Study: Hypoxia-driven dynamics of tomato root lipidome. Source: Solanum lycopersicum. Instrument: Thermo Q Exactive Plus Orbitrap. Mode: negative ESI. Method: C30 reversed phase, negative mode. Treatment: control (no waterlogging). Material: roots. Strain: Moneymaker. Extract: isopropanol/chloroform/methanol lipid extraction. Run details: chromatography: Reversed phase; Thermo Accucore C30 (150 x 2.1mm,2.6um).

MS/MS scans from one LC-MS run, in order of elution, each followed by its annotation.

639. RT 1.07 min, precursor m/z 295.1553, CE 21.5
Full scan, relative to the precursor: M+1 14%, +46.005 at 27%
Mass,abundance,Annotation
251.165,1.000,C15H23O3-
295.155,0.778,precursor
193.086,0.414,C11H13O3-
194.094,0.191,C11H14O3-•
101.059,0.114,
112.984,0.075,
165.091,0.055,C10H13O2-
277.180,0.041,
238.086,0.036,
223.170,0.034,
149.097,0.033,
158.974,0.031,
89.023,0.031,
-> Likely formula C16H24O5 ([M-H]-, ion C16H23O5-).
Ranked candidates for C16H24O5 [M-H]-: CC(C)C1OC(=O)C2C1C1CCC2(OC(=O)C(C)(C)C)O1 (7%); CC(C)CCC(=O)C1(O)CC(=O)C(C(=O)CC(C)C)=C1O (5%); CC1=C(O)C(O)(CC(C)C)C(=O)C(C(=O)CC(C)C)=C1O (in silico) (4%); CC(C)CCC1=C(O)C(O)C(=O)C(C(=O)CC(C)C)=C1O (3%); none of these (81%)

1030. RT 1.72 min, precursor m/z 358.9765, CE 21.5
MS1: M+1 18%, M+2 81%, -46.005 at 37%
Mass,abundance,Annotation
159.972,1.000,C6H4Cl2N-
141.091,0.556,
312.971,0.490,C13H8Cl3N2O-
99.080,0.213,
199.850,0.176,
113.096,0.165,
127.075,0.060,
157.086,0.057,
185.081,0.049,
129.091,0.046,
273.847,0.045,
92.958,0.037,
271.153,0.034,
-> Composition C14H10Cl3N2O3-; not identified further. Likely class: Benzene and substituted derivatives.

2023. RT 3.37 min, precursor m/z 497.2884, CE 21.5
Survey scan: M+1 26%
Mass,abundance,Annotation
497.288,1.000,precursor
269.249,0.312,C17H33O2-
227.032,0.054,C6H12O7P-
152.994,0.038,
112.984,0.037,
61.948,0.023,
-> Likely formula C23H47O9P ([M-H]-, ion C23H46O9P-).

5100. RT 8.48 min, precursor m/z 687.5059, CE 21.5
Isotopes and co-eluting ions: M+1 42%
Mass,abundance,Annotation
255.233,1.000,C16H31O2-
329.234,0.195,C18H33O5-
311.223,0.121,C18H31O4-
198.190,0.113,
107.926,0.094,
57.021,0.092,
-> Composition C38H71O10-; not identified further.

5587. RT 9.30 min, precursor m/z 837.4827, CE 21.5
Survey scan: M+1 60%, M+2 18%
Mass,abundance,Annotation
837.482,1.000,precursor
93.057,0.054,C3H9O3-
93.050,0.012,
225.007,0.009,C6H9O7S-
620.924,0.007,
735.902,0.006,
127.118,0.006,
699.747,0.006,
585.127,0.006,
435.471,0.006,
179.024,0.006,
145.949,0.006,
-> sulfoquinovosyldiacylglycerol; SQDG 36:6; C45H74O12S; [M-H]-. Only the total of carbons and double bonds is known.

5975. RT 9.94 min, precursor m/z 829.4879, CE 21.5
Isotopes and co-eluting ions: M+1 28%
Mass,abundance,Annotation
829.487,1.000,precursor
241.012,0.083,C6H10O8P-
389.211,0.061,C26H29O3-
277.218,0.039,
253.217,0.031,C16H29O2-
822.920,0.025,
145.955,0.024,
87.965,0.023,
580.776,0.022,
218.927,0.022,
404.680,0.022,
-> Head-group and chain ions give phosphatidylinositol: PI 16:1_18:3, C43H75O13P, [M-H]-.

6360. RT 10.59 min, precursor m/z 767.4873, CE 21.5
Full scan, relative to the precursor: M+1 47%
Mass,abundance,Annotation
767.486,1.000,precursor
279.233,0.576,C18H31O2-
277.217,0.447,C18H29O2-
152.994,0.085,
413.211,0.029,C28H29O3-
487.246,0.025,C24H40O8P-
415.226,0.024,
505.259,0.021,
489.266,0.020,
507.275,0.017,
-> Likely formula C42H73O10P ([M-H]-, ion C42H72O10P-).

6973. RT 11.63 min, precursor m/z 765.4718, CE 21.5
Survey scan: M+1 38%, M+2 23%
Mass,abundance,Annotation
277.217,1.000,C18H29O2-
279.233,0.754,C18H31O2-
255.232,0.314,C16H31O2-
280.236,0.253,
278.220,0.213,
509.274,0.182,
71.016,0.175,
85.060,0.077,
505.307,0.072,
85.055,0.059,
487.296,0.055,
279.261,0.053,
157.014,0.053,C6H5O5-
112.958,0.039,
504.308,0.037,
337.302,0.035,
244.096,0.033,
235.181,0.032,
-> Likely formula C42H71O10P ([M-H]-, ion C42H70O10P-).

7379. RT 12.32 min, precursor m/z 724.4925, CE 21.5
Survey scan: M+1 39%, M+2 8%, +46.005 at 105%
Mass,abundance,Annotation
279.233,1.000,C18H31O2-
724.493,0.531,precursor
265.217,0.503,C17H29O2-
277.217,0.393,C18H29O2-
267.233,0.205,C17H31O2-
275.202,0.105,C18H27O2-
462.264,0.065,C22H41NO7P-
-> Lipid: PE 35:4 (C40H72NO8P, [M-H]-). Only the total of carbons and double bonds is known.

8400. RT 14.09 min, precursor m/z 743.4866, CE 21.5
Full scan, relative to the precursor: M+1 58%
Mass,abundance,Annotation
279.233,1.000,C18H31O2-
280.236,0.684,
255.233,0.332,C16H31O2-
256.236,0.155,
481.312,0.040,
480.308,0.034,
-> Likely formula C40H73O10P ([M-H]-, ion C40H72O10P-).

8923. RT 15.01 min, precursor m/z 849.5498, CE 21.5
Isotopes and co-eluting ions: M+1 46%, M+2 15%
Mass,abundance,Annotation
849.550,1.000,precursor
241.012,0.039,C6H10O8P-
71.012,0.027,
567.295,0.025,C26H48O11P-
391.225,0.019,C19H36O6P-
553.278,0.016,C25H46O11P-
405.243,0.015,C27H33O3-
255.232,0.015,C16H31O2-
71.008,0.012,
269.249,0.011,C17H33O2-
281.247,0.009,
73.007,0.008,
625.389,0.008,
155.893,0.008,
498.747,0.008,
152.993,0.007,
295.264,0.007,C19H35O2-
173.151,0.006,
-> phosphatidylinositol; PI 16:0_19:1; C44H83O13P; [M-H]-.

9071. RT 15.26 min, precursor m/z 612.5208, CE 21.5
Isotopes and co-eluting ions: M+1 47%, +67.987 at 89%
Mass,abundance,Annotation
566.515,1.000,C35H68NO4-
62.948,0.052,
566.423,0.034,
-> Composition C36H70NO6-; not identified further.

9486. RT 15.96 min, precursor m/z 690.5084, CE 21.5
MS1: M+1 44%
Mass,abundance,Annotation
255.233,1.000,C16H31O2-
690.508,0.305,precursor
452.279,0.043,C21H43NO7P-
255.205,0.032,
-> Composition C37H73NO8P-; not identified further.

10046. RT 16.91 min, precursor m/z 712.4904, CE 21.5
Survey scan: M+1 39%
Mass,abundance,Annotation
277.217,1.000,C18H29O2-
712.492,0.329,precursor
255.233,0.302,C16H31O2-
452.278,0.071,C21H43NO7P-
-> Likely formula C39H72NO8P ([M-H]-, ion C39H71NO8P-).

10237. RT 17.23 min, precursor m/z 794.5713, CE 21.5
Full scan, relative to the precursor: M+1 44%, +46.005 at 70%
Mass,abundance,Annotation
279.233,1.000,C18H31O2-
794.570,0.471,precursor
335.295,0.277,C22H39O2-
532.341,0.053,C27H51NO7P-
279.264,0.032,
279.201,0.031,
-> Level 3: PE 18:2_22:2 | C45H82NO8P | [M-H]-.

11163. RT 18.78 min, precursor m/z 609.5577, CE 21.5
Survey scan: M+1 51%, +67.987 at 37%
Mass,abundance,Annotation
563.553,1.000,C36H71N2O2-
438.868,0.203,
240.859,0.191,
237.976,0.187,
183.918,0.150,
-> Composition C37H73N2O4-; not identified further.

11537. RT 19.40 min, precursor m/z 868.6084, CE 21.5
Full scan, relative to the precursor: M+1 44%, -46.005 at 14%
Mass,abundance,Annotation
868.608,1.000,precursor
277.217,0.980,C18H29O2-
339.327,0.244,C22H43O2-
781.578,0.104,
608.394,0.059,C30H59NO9P-
501.338,0.048,
590.391,0.038,
633.028,0.034,
-> Composition C48H87NO10P-; not identified further.

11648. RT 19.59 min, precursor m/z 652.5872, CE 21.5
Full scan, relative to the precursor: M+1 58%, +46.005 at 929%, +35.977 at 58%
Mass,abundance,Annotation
652.588,1.000,precursor
355.322,0.085,C22H43O3-
410.364,0.033,C25H48NO3-
398.364,0.033,C24H48NO3-
354.338,0.010,C22H44NO2-
265.217,0.010,C17H29O2-
620.557,0.007,
634.579,0.007,C40H76NO4-
282.245,0.006,
380.354,0.005,
-> Composition C40H78NO5-; not identified further.

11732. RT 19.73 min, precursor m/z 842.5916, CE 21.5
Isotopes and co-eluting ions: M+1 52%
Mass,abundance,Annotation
755.560,1.000,C43H80O8P-
475.319,0.534,C25H48O6P-
842.591,0.327,precursor
339.327,0.201,C22H43O2-
493.330,0.157,C25H50O7P-
415.225,0.147,C21H36O6P-
152.995,0.100,C3H6O5P-
279.233,0.092,C18H31O2-
78.958,0.084,
83.953,0.057,
-> Level 3: PS 18:2_22:0 | C46H86NO10P | [M-H]-.

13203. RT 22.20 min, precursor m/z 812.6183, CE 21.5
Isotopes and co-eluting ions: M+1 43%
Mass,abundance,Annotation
279.233,1.000,C18H31O2-
812.618,0.768,precursor
293.249,0.561,C19H33O2-
353.343,0.284,C23H45O2-
158.975,0.191,
339.327,0.096,C22H43O2-
115.919,0.066,
100.932,0.057,
550.389,0.051,C28H57NO7P-
536.375,0.046,
279.265,0.035,
140.011,0.034,
779.411,0.033,
532.375,0.030,
-> phosphatidylethanolamine; PE 41:2; C46H88NO8P; [M-H]-.

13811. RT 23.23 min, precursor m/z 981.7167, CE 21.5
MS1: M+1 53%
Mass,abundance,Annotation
981.718,1.000,precursor
255.233,0.443,C16H31O2-
277.217,0.383,C18H29O2-
109.083,0.057,
391.227,0.057,C26H31O3-
860.769,0.033,
685.764,0.030,
323.919,0.028,
-> Likely formula C56H103O11P ([M-H]-, ion C56H102O11P-).
Ranked candidates for C56H103O11P [M-H]-: CCC=CCC=CCC=CCCCCCCCC(=O)OCC(COP(=O)(O)OCC(CO)OC(=O)CCCCCCCCCCCCCCC)OC(=O)CCCCCCCCCCCCCCC (13%); CCC=CCC=CCC=CCCCCCCCC(=O)OC(COC(=O)CCCCCCCCCCCCCCC)COP(=O)(O)OCC(CO)OC(=O)CCCCCCCCCCCCCCC (12%); none of these (75%)
